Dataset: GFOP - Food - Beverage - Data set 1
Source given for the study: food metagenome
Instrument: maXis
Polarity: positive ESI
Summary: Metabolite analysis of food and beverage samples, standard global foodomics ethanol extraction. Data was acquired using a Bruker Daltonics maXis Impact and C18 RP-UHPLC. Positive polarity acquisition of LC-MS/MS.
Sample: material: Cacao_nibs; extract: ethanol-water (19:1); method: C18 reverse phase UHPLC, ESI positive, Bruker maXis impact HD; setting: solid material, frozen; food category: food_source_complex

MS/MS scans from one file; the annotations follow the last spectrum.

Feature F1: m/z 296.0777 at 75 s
117.0332 9 C8H5O+
135.0437 28 C8H7O2+
136.0453 4
145.0255 13
163.0392 100 C9H7O3+
164.0428 4
Feature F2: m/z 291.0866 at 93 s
119.0486 8 C8H7O+
123.0439 65 C7H7O2+
133.0642 6
139.0395 100 C7H7O3+
140.0424 6
147.0450 31 C9H7O2+
148.0485 6
161.0585 20
164.0820 13
179.0694 10 C10H11O3+
189.0554 6 C11H9O3+
207.0651 15 C11H11O4+
234.1198 8
Feature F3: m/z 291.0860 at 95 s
93.0341 2
95.0511 4
105.0684 2
111.0456 3
115.0501 2
119.0485 4 C8H7O+
123.0436 53 C7H7O2+
124.0488 4
135.0414 3
137.0236 3 C7H5O3+
137.0608 2
139.0383 100 C7H7O3+
140.0441 6
143.0492 5 C10H7O+
147.0440 27 C9H7O2+
148.0493 4
151.0388 2 C8H7O3+
152.0432 2
161.0589 16 C10H9O2+
162.0609 2
163.0385 4 C9H7O3+
164.0812 3
165.0547 5 C9H9O3+
177.0534 2
179.0722 7
189.0554 7 C11H9O3+
207.0650 13 C11H11O4+
234.1214 5
Feature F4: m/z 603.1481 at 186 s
123.0442 3
139.0389 16 C7H7O3+
140.0408 3
252.0441 2
273.0754 1
291.0862 11 C15H15O6+
292.0879 5
293.0946 3
310.0654 1
311.0452 2
313.0686 100 C15H14NaO6+
314.0715 25
315.0745 3
317.0261 2
319.0668 4
328.0686 4
329.0348 1
331.0812 6 C17H15O7+
332.0746 2
347.0470 5
365.0559 6
481.0927 2
601.1370 2
Feature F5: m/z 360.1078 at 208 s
86.0994 2
117.0317 3
123.0438 3
135.0442 19 C8H7O2+
145.0289 14 C9H5O2+
163.0390 100 C9H7O3+
164.0430 11
166.0833 2
169.1259 2
187.1086 3
191.0261 2
212.0941 3
229.1205 3
275.1066 2
Feature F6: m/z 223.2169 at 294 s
97.0746 4
109.0766 4 C6H9N2+
110.0845 26
111.0872 3
123.0899 4
124.0995 15
135.0887 5
137.1062 3
153.1387 94 C9H17N2+
154.1431 6
165.1389 8 C10H17N2+
167.1528 9
191.1548 4
221.2025 7
223.2174 100 precursor
Feature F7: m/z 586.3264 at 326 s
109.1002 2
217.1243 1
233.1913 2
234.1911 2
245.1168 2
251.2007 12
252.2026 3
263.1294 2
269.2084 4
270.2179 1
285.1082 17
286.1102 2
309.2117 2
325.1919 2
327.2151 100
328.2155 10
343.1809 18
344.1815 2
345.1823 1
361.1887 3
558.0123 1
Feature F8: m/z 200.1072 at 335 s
106.0651 20 C7H8N+
107.0721 13 C7H9N+•
108.0440 21 C6H6NO+
109.0518 100 C6H7NO+•
110.0556 6
153.0729 2
155.0831 3
165.0703 3
167.0676 2
180.0805 2
182.0989 2
183.0803 3
184.0783 2
185.0818 9
198.0897 4
200.1080 39 precursor
Feature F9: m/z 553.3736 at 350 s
81.0700 5 C6H9+
95.0859 5 C7H11+
105.0699 4 C8H9+
109.1011 14 C8H13+
117.0683 4
123.1162 5 C9H15+
131.0853 21 C10H11+
135.0427 6
137.0968 4 C9H13O+
145.1019 7 C11H13+
149.0598 36 C9H9O2+
149.1330 7 C11H17+
150.0630 5
161.0590 13 C10H9O2+
163.0754 7 C10H11O2+
175.0758 71 C11H11O2+
176.0803 8
181.1217 5 C11H17O2+
189.0912 7 C12H13O2+
195.1380 5 C12H19O2+
215.1784 12
231.1374 9 C15H19O2+
233.1912 18
234.1923 4
251.2001 100 C16H27O2+
252.2029 13
269.2105 29 C16H29O3+
270.2159 6
Feature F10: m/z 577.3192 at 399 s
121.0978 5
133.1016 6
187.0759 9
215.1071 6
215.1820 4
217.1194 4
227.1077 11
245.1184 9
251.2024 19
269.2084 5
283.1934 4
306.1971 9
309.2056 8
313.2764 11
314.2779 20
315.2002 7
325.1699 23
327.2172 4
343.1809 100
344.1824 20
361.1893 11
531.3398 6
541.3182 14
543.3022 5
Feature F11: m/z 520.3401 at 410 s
86.0967 4
104.1071 21 C5H14NO+
105.1103 1
124.9992 6 C2H6O4P+
184.0731 100 C5H15NO4P+
185.0772 7
186.0788 1
258.1100 3
337.2759 4
338.2798 1
502.3295 4 C26H49NO6P+
503.3323 1
520.3404 16 precursor
Feature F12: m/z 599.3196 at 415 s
95.0865 1
98.9847 4
109.1009 1
111.1167 1
121.1014 1
135.1170 2
149.1327 1
155.0104 14 C3H8O5P+
173.0212 3
247.2416 2
261.0373 3
265.2527 5 C18H33O+
266.2562 1
317.0632 2
335.0745 3
339.2900 100 C21H39O3+
340.2932 24
341.2974 3
Feature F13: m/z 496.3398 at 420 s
86.0966 5 C5H12N+
104.1073 20 C5H14NO+
124.9996 7 C2H6O4P+
184.0734 100 C5H15NO4P+
185.0769 6
258.1076 2
313.2723 5
314.2770 1
478.3278 5 C24H49NO6P+
479.3358 1
496.3402 23 precursor
Feature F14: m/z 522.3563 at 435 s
104.1066 20 C5H14NO+
124.9994 7 C2H6O4P+
184.0730 100 C5H15NO4P+
185.0766 4
258.1089 2
339.2906 5
340.2910 2
445.2834 2
504.3404 2
505.3441 3
522.3568 20 precursor
Feature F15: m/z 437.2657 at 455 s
81.0688 4
83.0860 2 C6H11+
95.0855 5 C7H11+
97.1001 6
98.9844 16 H4O4P+
107.0840 4
109.1016 7 C8H13+
111.0814 3 C7H11O+
111.1180 2
121.0993 5
123.1141 4
125.0979 3
135.1150 10
149.1344 7
151.1491 2 C11H19+
155.0107 50 C3H8O5P+
156.0140 2
163.1470 3
164.1524 3
173.0206 5 C3H10O6P+
247.2404 7
265.2539 11
339.2896 100 C21H39O3+
340.2923 17
341.2947 4
Feature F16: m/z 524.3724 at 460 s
86.0959 3
104.1072 24 C5H14NO+
105.1102 1
124.9996 6 C2H6O4P+
184.0728 100 C5H15NO4P+
185.0765 5
258.1119 4
341.3026 6
506.3605 3
524.3721 20 precursor
Feature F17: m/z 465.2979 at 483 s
95.0869 6
98.9848 22 H4O4P+
109.1009 5 C8H13+
121.1023 6
127.0161 20 C2H8O4P+
135.1155 4
155.0096 38 C3H8O5P+
183.0417 50 C5H12O5P+
201.0512 9
247.2410 4
265.2508 5
339.2893 100 C21H39O3+
340.2924 22
463.2187 18
Feature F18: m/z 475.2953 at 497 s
251.0484 76
252.0513 8
307.1103 100 C16H20O4P+
308.1154 28
309.1169 3
363.1726 98 C20H28O4P+
364.1757 33
365.1757 6
381.1814 5
419.2338 14 C24H36O4P+
Feature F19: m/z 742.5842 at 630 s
233.2267 3
245.2250 4
250.2521 14 C17H32N+
262.2530 100 C18H32N+
263.2546 16
264.2547 2
280.2661 14
281.2635 2
300.2899 5 C18H38NO2+
532.5158 6
533.4985 3
544.5086 20 C36H66NO2+
545.5112 7
546.5201 4
547.5275 3
562.5180 18 C36H68NO3+
563.5270 4
564.5271 3
724.5718 8 C42H78NO8+

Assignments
F1 (296.0777): Ion formula C13H14NO7+; adduct and structure open. Likely class: Carboxylic acids and derivatives.
F2 (291.0866): [M+H]+, C15H14O6, Oc1cc(O)c2c(c1)OC(c1ccc(O)c(O)c1)C(O)C2, epicatechin [level 2] Could also be 3`,4,4`,5,7-Pentahydroxyflavan (Oc1cc(O)c2c(c1)OC(c1ccc(O)c(O)c1)CC2O). Compound class: Phenylpropanoids and polyketides > Flavonoids.
F3 (291.0860): C15H14O6, seen as [M+H]+. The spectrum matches epicatechin, Oc1cc(O)c2c(c1)OC(c1ccc(O)c(O)c1)C(O)C2 (MSI level 2). The isomer 3`,4,4`,5,7-Pentahydroxyflavan (Oc1cc(O)c2c(c1)OC(c1ccc(O)c(O)c1)CC2O) fits about as well. (Phenylpropanoids and polyketides > Flavonoids)
F4 (603.1481): Ion formula C30H28NaO12+; adduct and structure open. Likely class: Flavonoids.
F5 (360.1078): Ion formula C18H18NO7+; adduct and structure open. Likely class: Carboxylic acids and derivatives.
F6 (223.2169): Likely formula C14H26N2 ([M+H]+, ion C14H27N2+).
F7 (586.3264): Unknown.
F8 (200.1072): Likely formula C13H13NO ([M+H]+, ion C13H14NO+). Likely class: Benzene and substituted derivatives.
F9 (553.3736): Ion formula C31H53O8+; adduct and structure open.
F10 (577.3192): Unassigned.
F11 (520.3401): [M+H]+ of LPC 18:2, C26H50NO7P (rule-based lipid annotation).
F12 (599.3196): Likely formula C27H51O12P ([M+H]+, ion C27H52O12P+). Likely class: Glycerophospholipids.
F13 (496.3398): Fragments are those of a lysophosphatidylcholine. Mass fits LPC 16:0, C24H50NO7P, as [M+H]+.
F14 (522.3563): Fragments are those of a lysophosphatidylcholine. Mass fits LPC 18:1, C26H52NO7P, as [M+H]+.
F15 (437.2657): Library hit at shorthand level: LPA 18:1 | C21H41O7P | [M+H]+. Class: lysophosphatidic acid.
F16 (524.3724): [M+H]+ of LPC 18:0, C26H54NO7P (rule-based lipid annotation).
F17 (465.2979): Likely formula C23H45O7P ([M+H]+, ion C23H46O7P+). Likely class: Glycerophospholipids.
Possible structures for C23H45O7P [M+H]+ (probability): CCCCCCCCC=CCCCCCCCC(=O)OCC(O)COP(=O)(O)OCC: 48%; CCCCCCCCC=CCCCCCCCC(=O)OCC(O)COP(=O)(OC)OC: 19%; not listed: 33%
F18 (475.2953): Likely formula C28H43O4P ([M+H]+, ion C28H44O4P+). Likely class: Organic phosphoric acids and derivatives.
Possible structures for C28H43O4P [M+H]+ (probability): bis(2,4-ditert-butylphenyl) hydrogen phosphate, CC(C)(C)c1ccc(OP(=O)(O)Oc2ccc(C(C)(C)C)cc2C(C)(C)C)c(C(C)(C)C)c1: 30%; bis(2,6-ditert-butylphenyl) hydrogen phosphate, CC(C)(C)c1cccc(C(C)(C)C)c1OP(=O)(O)Oc1c(C(C)(C)C)cccc1C(C)(C)C: 7%; CC(C)(C)CC(C)(C)c1ccc(OP(=O)(O)Oc2ccc(C(C)(C)CC(C)(C)C)cc2)cc1: 4%; bis(3,5-ditert-butylphenyl) hydrogen phosphate, CC(C)(C)c1cc(OP(=O)(O)Oc2cc(C(C)(C)C)cc(C(C)(C)C)c2)cc(C(C)(C)C)c1: 3%; not listed: 56%
F19 (742.5842): Likely formula C42H79NO9 ([M+H]+, ion C42H80NO9+). Likely class: Sphingolipids.
